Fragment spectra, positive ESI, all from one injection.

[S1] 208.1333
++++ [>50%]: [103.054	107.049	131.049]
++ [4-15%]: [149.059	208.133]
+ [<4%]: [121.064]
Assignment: The ion is C12H18NO2+. Retention 4.5 min.
Peak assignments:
  m/z 103.054 C8H7+
  m/z 107.049 C7H7O+
  m/z 131.049 C9H7O+
  m/z 149.059 C9H9O2+
  m/z 208.133 precursor

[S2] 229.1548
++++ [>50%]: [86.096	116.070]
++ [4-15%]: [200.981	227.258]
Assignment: Ion C11H21N2O3+, likely [M+H]+ of C11H20N2O3; structure open. Retention 4.7 min.
Structure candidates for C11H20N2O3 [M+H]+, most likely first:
  H-Ile-Pro-OH, CCC(C)C(N)C(=O)N1CCCC1C(=O)O: 29%
  Leucylproline, CC(C)CC(N)C(=O)N1CCCC1C(=O)O: 11%
  other: 60%
Peak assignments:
  m/z 86.096 C5H12N+
  m/z 116.070 C5H10NO2+

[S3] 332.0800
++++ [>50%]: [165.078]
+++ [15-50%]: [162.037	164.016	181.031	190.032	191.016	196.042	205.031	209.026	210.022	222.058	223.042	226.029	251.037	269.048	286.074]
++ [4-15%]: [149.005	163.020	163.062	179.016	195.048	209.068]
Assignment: Ion C13H18NO7S+, likely [M+H]+ of C13H17NO7S; structure open. Retention 4.7 min.
Structure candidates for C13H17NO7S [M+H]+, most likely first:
  COc1cc(CC(N)C(=O)O)cc(SCC(O)C(=O)O)c1O (in silico): 12%
  COc1c(O)cc(CC(N)C(=O)O)cc1SCC(O)C(=O)O (in silico): 6%
  other: 82%
Peak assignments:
  m/z 149.005 C8H5OS+
  m/z 162.037 C9H8NS+
  m/z 163.020 C9H7OS+
  m/z 163.062 C9H9NO2+•
  m/z 164.016 C8H6NOS+
  m/z 165.078 C9H11NO2+•
  m/z 179.016 C9H7O2S+
  m/z 181.031 C9H9O2S+
  m/z 190.032 C10H8NOS+
  m/z 191.016 C10H7O2S+
  m/z 196.042 C9H10NO2S+
  m/z 205.031 C11H9O2S+
  m/z 209.026 C10H9O3S+
  m/z 209.068 C10H11NO4+•
  m/z 210.022 C9H8NO3S+
  m/z 222.058 C11H12NO2S+
  m/z 223.042 C11H11O3S+
  m/z 226.029 C10H10O4S+•
  m/z 251.037 C12H11O4S+
  m/z 269.048 C12H13O5S+
  m/z 286.074 C12H16NO5S+

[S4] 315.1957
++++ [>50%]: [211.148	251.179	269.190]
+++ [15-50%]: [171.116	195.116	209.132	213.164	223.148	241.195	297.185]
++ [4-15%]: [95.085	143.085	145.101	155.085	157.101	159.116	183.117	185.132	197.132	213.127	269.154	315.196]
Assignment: The ion is C20H27O3+. Retention 4.8 min.
Peak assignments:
  m/z 95.085 C7H11+
  m/z 143.085 C11H11+
  m/z 145.101 C11H13+
  m/z 155.085 C12H11+
  m/z 157.101 C12H13+
  m/z 159.116 C12H15+
  m/z 171.116 C13H15+
  m/z 183.117 C14H15+
  m/z 185.132 C14H17+
  m/z 195.116 C15H15+
  m/z 197.132 C15H17+
  m/z 209.132 C16H17+
  m/z 211.148 C16H19+
  m/z 213.127 C15H17O+
  m/z 213.164 C16H21+
  m/z 223.148 C17H19+
  m/z 241.195 C18H25+
  m/z 251.179 C19H23+
  m/z 269.190 C19H25O+
  m/z 315.196 precursor

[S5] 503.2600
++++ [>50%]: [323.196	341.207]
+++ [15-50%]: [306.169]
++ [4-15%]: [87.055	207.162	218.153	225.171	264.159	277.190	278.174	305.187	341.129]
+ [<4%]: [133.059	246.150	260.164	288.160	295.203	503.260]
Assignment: Ion C23H39N2O10+, likely [M+H]+ of C23H38N2O10; structure open. Retention 5.0 min.
Peak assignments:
  m/z 87.055 C3H7N2O+
  m/z 218.153 C14H20NO+
  m/z 264.159 C15H22NO3+
  m/z 277.190 C16H25N2O2+
  m/z 278.174 C16H24NO3+
  m/z 306.169 C17H24NO4+
  m/z 323.196 C17H27N2O4+
  m/z 341.207 C17H29N2O5+
  m/z 503.260 precursor

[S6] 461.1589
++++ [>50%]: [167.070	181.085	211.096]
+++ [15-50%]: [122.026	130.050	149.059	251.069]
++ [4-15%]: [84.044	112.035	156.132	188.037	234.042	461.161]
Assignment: The ion is C19H29N2O9S+. Retention 5.2 min.
Peak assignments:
  m/z 84.044 C4H6NO+
  m/z 122.026 C3H8NO2S+
  m/z 130.050 C5H8NO3+
  m/z 149.059 C9H9O2+
  m/z 167.070 C9H11O3+
  m/z 181.085 C10H13O3+
  m/z 188.037 C7H10NO3S+
  m/z 211.096 C11H15O4+
  m/z 234.042 C8H12NO5S+
  m/z 461.161 precursor

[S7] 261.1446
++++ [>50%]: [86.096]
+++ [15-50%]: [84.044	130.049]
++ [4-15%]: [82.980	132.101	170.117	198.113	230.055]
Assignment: Level 2: gamma-Glutamylleucine | C11H20N2O5 | [M+H]+ | CC(C)CC(NC(=O)CCC(N)C(=O)O)C(=O)O A positional isomer or stereoisomer could give the same spectrum. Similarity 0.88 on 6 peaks. Retention 5.5 min.
Peak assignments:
  m/z 84.044 C4H6NO+
  m/z 86.096 C5H12N+
  m/z 130.049 C5H8NO3+
  m/z 132.101 C6H14NO2+
  m/z 170.117 C9H16NO2+
  m/z 198.113 C10H16NO3+

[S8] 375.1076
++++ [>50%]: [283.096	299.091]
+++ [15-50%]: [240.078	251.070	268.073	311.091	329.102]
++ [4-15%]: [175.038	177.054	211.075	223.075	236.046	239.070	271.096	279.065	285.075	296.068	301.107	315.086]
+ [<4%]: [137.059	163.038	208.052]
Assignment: Ion C19H19O8+, likely [M+H]+ of C19H18O8; structure open. Retention 5.5 min.
Structure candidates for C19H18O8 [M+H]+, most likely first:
  COc1cc(C2Oc3c(OC)cc(C(=O)C(=O)O)cc3C2CO)ccc1O (in silico): 16%
  other: 84%
Peak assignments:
  m/z 175.038 C10H7O3+
  m/z 177.054 C10H9O3+
  m/z 211.075 C14H11O2+
  m/z 223.075 C15H11O2+
  m/z 239.070 C15H11O3+
  m/z 240.078 C15H12O3+•
  m/z 251.070 C16H11O3+
  m/z 268.073 C16H12O4+•
  m/z 271.096 C16H15O4+
  m/z 279.065 C17H11O4+
  m/z 283.096 C17H15O4+
  m/z 285.075 C16H13O5+
  m/z 299.091 C17H15O5+
  m/z 311.091 C18H15O5+
  m/z 315.086 C17H15O6+
  m/z 329.102 C18H17O6+

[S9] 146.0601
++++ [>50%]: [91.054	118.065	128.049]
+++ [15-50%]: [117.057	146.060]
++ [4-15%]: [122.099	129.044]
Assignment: The ion is C9H8NO+. May be an in-source fragment. Retention 5.5 min.
Peak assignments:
  m/z 91.054 C7H7+
  m/z 117.057 C8H7N+•
  m/z 118.065 C8H8N+
  m/z 128.049 C9H6N+
  m/z 146.060 precursor

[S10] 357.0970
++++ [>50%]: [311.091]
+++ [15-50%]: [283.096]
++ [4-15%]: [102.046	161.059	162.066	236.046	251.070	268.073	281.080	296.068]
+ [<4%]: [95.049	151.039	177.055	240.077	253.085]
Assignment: The ion is C19H17O7+. Retention 5.5 min.
Peak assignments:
  m/z 161.059 C10H9O2+
  m/z 162.066 C10H10O2+•
  m/z 251.070 C16H11O3+
  m/z 281.080 C17H13O4+
  m/z 283.096 C17H15O4+
  m/z 311.091 C18H15O5+

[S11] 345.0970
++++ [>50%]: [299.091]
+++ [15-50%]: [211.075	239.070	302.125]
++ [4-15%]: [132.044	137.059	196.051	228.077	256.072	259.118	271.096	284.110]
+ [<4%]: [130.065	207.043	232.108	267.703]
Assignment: Ion C18H17O7+, likely [M+H]+ of C18H16O7; structure open. Retention 5.5 min.
Structure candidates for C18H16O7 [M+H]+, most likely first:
  COc1cc(-c2oc3cc(OC)c(O)cc3c2CC(=O)O)ccc1O (in silico): 16%
  COc1cc(C=O)cc(-c2cc(C=CC(=O)O)cc(OC)c2O)c1O: 7%
  other: 77%
Peak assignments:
  m/z 137.059 C8H9O2+
  m/z 211.075 C14H11O2+
  m/z 239.070 C15H11O3+
  m/z 271.096 C16H15O4+
  m/z 299.091 C17H15O5+

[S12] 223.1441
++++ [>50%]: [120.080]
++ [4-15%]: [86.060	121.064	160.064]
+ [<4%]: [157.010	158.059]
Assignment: The ion is C12H19N2O2+. Retention 5.6 min.
Peak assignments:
  m/z 86.060 C4H8NO+
  m/z 120.080 C8H10N+
  m/z 121.064 C8H9O+

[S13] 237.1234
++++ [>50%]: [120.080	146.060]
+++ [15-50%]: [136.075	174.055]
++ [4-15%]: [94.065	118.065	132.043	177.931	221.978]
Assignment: The ion is C12H17N2O3+. Retention 5.6 min.
Peak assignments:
  m/z 94.065 C6H8N+
  m/z 118.065 C8H8N+
  m/z 120.080 C8H10N+
  m/z 132.043 C8H6NO+
  m/z 136.075 C8H10NO+
  m/z 146.060 C9H8NO+
  m/z 174.055 C10H8NO2+

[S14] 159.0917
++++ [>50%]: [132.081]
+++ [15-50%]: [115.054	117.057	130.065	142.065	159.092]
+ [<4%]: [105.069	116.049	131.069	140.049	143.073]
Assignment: Ion C10H11N2+, likely [M+H]+ of C10H10N2; structure open. Retention 5.7 min.
Structure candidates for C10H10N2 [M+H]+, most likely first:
  1,2,3,4-tetrahydropyrrolo[2,3-b]indole, c1ccc2c3c([nH]c2c1)NCC3: 39%
  3-(aziridin-2-yl)-1H-indole, c1ccc2c(C3CN3)c[nH]c2c1: 10%
  2-(1H-indol-3-yl)ethanimine, N=CCc1c[nH]c2ccccc12: 6%
  other: 45%
Peak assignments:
  m/z 115.054 C9H7+
  m/z 117.057 C8H7N+•
  m/z 130.065 C9H8N+
  m/z 132.081 C9H10N+
  m/z 142.065 C10H8N+
  m/z 159.092 precursor

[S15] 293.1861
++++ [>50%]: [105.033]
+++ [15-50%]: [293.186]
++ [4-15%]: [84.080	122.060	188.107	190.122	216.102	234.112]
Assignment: Ion C16H25N2O3+, likely [M]+ of C16H25N2O3; structure open. Retention 5.7 min.
Structure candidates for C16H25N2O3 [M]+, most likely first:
  C[N+](C)(C)CCCCC(NC(=O)c1ccccc1)C(=O)O (in silico): 15%
  other: 85%
Peak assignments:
  m/z 84.080 C5H10N+
  m/z 105.033 C7H5O+
  m/z 122.060 C7H8NO+
  m/z 188.107 C12H14NO+
  m/z 190.122 C12H16NO+
  m/z 216.102 C13H14NO2+
  m/z 234.112 C13H16NO3+
  m/z 293.186 precursor

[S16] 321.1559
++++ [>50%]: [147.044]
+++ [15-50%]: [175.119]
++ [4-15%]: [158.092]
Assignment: Ion C15H21N4O4+, likely [M+H]+ of C15H20N4O4; structure open. Retention 5.7 min.
Structure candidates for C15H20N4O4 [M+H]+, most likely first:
  N=C(N)NCCCC(NC(=O)C=Cc1ccc(O)cc1)C(=O)O (in silico): 11%
  NC(N)=NCCCC(N)C(=O)OC(=O)C=Cc1ccc(O)cc1: 4%
  N=C(NCCCC(N)C(=O)O)NC(=O)C=Cc1ccc(O)cc1 (in silico): 4%
  other: 81%
Peak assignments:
  m/z 147.044 C9H7O2+
  m/z 158.092 C6H12N3O2+
  m/z 175.119 C6H15N4O2+

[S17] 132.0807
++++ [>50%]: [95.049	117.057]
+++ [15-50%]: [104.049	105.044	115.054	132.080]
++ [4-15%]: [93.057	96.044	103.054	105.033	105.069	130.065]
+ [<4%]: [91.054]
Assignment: The ion is C9H10N+. May be an in-source fragment. Retention 5.8 min.
Peak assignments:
  m/z 103.054 C8H7+
  m/z 104.049 C7H6N+
  m/z 105.069 C8H9+
  m/z 115.054 C9H7+
  m/z 117.057 C8H7N+•
  m/z 132.080 precursor

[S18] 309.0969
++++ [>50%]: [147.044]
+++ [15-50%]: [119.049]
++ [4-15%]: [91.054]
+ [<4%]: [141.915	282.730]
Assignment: The ion is C15H17O7+. Retention 5.8 min.
Peak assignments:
  m/z 91.054 C7H7+
  m/z 119.049 C8H7O+
  m/z 147.044 C9H7O2+

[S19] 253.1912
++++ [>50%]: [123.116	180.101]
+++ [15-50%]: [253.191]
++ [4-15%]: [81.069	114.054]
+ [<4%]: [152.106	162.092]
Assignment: Ion C14H25N2O2+, likely [M+H]+ of C14H24N2O2; structure open. Retention 5.9 min.
Structure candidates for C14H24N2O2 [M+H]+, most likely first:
  CC1CC(=O)N(C2CC(C)(C)NC(C)(C)C2)C1=O: 34%
  1-(2,2,6,6-tetramethylpiperidin-4-yl)piperidine-2,6-dione, CC1(C)CC(N2C(=O)CCCC2=O)CC(C)(C)N1: 15%
  other: 51%
Peak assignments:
  m/z 81.069 C6H9+
  m/z 114.054 C5H8NO2+
  m/z 123.116 C9H15+
  m/z 180.101 C10H14NO2+
  m/z 253.191 precursor

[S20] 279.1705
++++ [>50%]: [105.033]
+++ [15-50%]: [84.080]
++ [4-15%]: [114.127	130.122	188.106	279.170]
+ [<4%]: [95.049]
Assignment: The ion is C15H23N2O3+. Retention 5.9 min.
Structure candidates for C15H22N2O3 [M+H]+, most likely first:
  ethyl (2S)-6-amino-2-benzamidohexanoate, CCOC(=O)C(CCCCN)NC(=O)c1ccccc1: 7%
  CN(C)CCCCC(NC(=O)c1ccccc1)C(=O)O (in silico): 6%
  other: 87%
Peak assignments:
  m/z 84.080 C5H10N+
  m/z 105.033 C7H5O+
  m/z 114.127 C7H16N+
  m/z 130.122 C7H16NO+
  m/z 188.106 C12H14NO+
  m/z 279.170 precursor

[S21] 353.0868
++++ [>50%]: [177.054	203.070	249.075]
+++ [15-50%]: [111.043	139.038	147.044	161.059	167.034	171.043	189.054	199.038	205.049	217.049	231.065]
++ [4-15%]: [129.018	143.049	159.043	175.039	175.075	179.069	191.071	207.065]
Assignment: Ion C16H17O9+, likely [M+H]+ of C16H16O9; structure open. Retention 5.9 min.
Peak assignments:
  m/z 111.043 C6H7O2+
  m/z 129.018 C5H5O4+
  m/z 139.038 C7H7O3+
  m/z 143.049 C10H7O+
  m/z 147.044 C9H7O2+
  m/z 159.043 C10H7O2+
  m/z 161.059 C10H9O2+
  m/z 167.034 C8H7O4+
  m/z 171.043 C11H7O2+
  m/z 175.039 C10H7O3+
  m/z 175.075 C11H11O2+
  m/z 177.054 C10H9O3+
  m/z 179.069 C10H11O3+
  m/z 189.054 C11H9O3+
  m/z 199.038 C12H7O3+
  m/z 203.070 C12H11O3+
  m/z 205.049 C11H9O4+
  m/z 207.065 C11H11O4+
  m/z 217.049 C12H9O4+
  m/z 231.065 C13H11O4+
  m/z 249.075 C13H13O5+

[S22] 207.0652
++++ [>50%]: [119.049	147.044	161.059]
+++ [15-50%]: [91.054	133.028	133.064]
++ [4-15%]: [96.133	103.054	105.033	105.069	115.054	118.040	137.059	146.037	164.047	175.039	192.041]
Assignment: Level 3: related to the [M+H-H2O]+ ion of Sinapyl alcohol, COc1cc(C=CCO)cc(OC)c1O, with +O -H2 (+13.9793 Da). Ion formula C11H11O4+. Treat the relationship as a lead only. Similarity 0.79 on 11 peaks. Retention 5.9 min.
Peak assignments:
  m/z 91.054 C7H7+
  m/z 103.054 C8H7+
  m/z 105.033 C7H5O+
  m/z 105.069 C8H9+
  m/z 115.054 C9H7+
  m/z 119.049 C8H7O+
  m/z 133.028 C8H5O2+
  m/z 133.064 C9H9O+
  m/z 137.059 C8H9O2+
  m/z 147.044 C9H7O2+
  m/z 161.059 C10H9O2+
  m/z 175.039 C10H7O3+

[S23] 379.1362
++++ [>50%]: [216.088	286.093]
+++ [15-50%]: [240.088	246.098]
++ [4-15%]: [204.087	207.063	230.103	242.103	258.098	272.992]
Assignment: Ion C15H19N6O6+, likely [M+H]+ of C15H18N6O6; structure open. Retention 5.9 min.
Structure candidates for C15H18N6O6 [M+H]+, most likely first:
  COC(=O)NC(C(=O)O)C(O)Cc1c(C)nc2n(C)c3nc[nH]c3c(=O)n12 (in silico): 22%
  other: 78%
Peak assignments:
  m/z 204.087 C9H10N5O+
  m/z 216.088 C10H10N5O+
  m/z 230.103 C11H12N5O+
  m/z 240.088 C12H10N5O+
  m/z 242.103 C12H12N5O+
  m/z 246.098 C11H12N5O2+
  m/z 258.098 C12H12N5O2+
  m/z 286.093 C13H12N5O3+

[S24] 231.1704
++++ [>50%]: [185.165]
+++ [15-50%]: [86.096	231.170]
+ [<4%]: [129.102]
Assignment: Ion C11H23N2O3+, likely [M+H]+ of C11H22N2O3; structure open. Retention 5.9 min.
Structure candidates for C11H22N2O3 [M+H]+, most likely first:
  2-(diethylcarbamoylamino)-3-methylpentanoic acid, CCC(C)C(NC(=O)N(CC)CC)C(=O)O: 7%
  3-methyl-2-[[methyl(propyl)carbamoyl]amino]pentanoic acid, CCCN(C)C(=O)NC(C(=O)O)C(C)CC: 3%
  other: 90%
Peak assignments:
  m/z 86.096 C5H12N+
  m/z 185.165 C10H21N2O+
  m/z 231.170 precursor

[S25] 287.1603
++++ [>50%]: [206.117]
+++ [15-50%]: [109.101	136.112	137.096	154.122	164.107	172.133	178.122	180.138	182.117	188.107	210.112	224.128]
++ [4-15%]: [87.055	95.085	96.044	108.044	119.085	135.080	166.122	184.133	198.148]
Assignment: Ion C13H23N2O5+, likely [M+H]+ of C13H22N2O5; structure open. Retention 5.9 min.
Peak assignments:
  m/z 87.055 C3H7N2O+
  m/z 95.085 C7H11+
  m/z 96.044 C5H6NO+
  m/z 108.044 C6H6NO+
  m/z 109.101 C8H13+
  m/z 119.085 C9H11+
  m/z 135.080 C9H11O+
  m/z 136.112 C9H14N+
  m/z 137.096 C9H13O+
  m/z 154.122 C9H16NO+
  m/z 164.107 C10H14NO+
  m/z 166.122 C10H16NO+
  m/z 172.133 C9H18NO2+
  m/z 178.122 C11H16NO+
  m/z 180.138 C11H18NO+
  m/z 182.117 C10H16NO2+
  m/z 184.133 C10H18NO2+
  m/z 188.107 C12H14NO+
  m/z 198.148 C11H20NO2+
  m/z 206.117 C12H16NO2+
  m/z 210.112 C11H16NO3+
  m/z 224.128 C12H18NO3+

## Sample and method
Organism or sample type: Sorghum bicolor
Mass spectrometer: Orbitrap Fusion
Material: root
Strain: accession PI29
Method: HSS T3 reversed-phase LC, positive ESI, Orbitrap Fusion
Study: Sorghum Root Metabolomics
